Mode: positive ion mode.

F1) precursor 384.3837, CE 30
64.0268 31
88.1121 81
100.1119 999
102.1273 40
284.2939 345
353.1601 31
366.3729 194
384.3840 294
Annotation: C24H50NO2+; most likely C24H49NO2 as [M+H]+. No structure assigned. Class: Fatty Acyls. tR 6.8 min.

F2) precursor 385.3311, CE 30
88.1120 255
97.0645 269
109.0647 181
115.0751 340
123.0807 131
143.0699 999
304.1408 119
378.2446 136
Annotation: Peaks explained: 143.0699 C7H11O3+, 123.0807 C8H11O+, 115.0751 C6H11O2+, 109.0647 C7H9O+, 97.0645 C6H9O+. C23H45O4+; most likely C23H44O4 as [M+H]+. No structure assigned. tR 6.6 min.
Candidates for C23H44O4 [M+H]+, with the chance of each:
bis(2-ethylhexyl) heptanedioate, CCCCC(CC)COC(=O)CCCCCC(=O)OCC(CC)CCCC 13%
bis(2-ethylhexyl) 3-methylhexanedioate, CCCCC(CC)COC(=O)CCC(C)CC(=O)OCC(CC)CCCC 3%
other 84%

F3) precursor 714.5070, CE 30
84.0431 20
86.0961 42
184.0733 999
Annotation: The ion is C39H73NO8P+. Class: Glycerophospholipids. tR 6.8 min.

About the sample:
Species: Caenorhabditis elegans
MS platform: Thermo Orbitrap ID-X Tribrid
Study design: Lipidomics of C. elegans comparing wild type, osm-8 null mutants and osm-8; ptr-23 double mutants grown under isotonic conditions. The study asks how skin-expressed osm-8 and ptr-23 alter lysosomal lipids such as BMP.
Medium: NGM plates with OP50, 51 mM NaCl
Time: day 1 adult
Method: positive mode lipidomics, C18
Genotype: osm-8(dr170) mutant
Material: whole worms (day 1 adults)
Study: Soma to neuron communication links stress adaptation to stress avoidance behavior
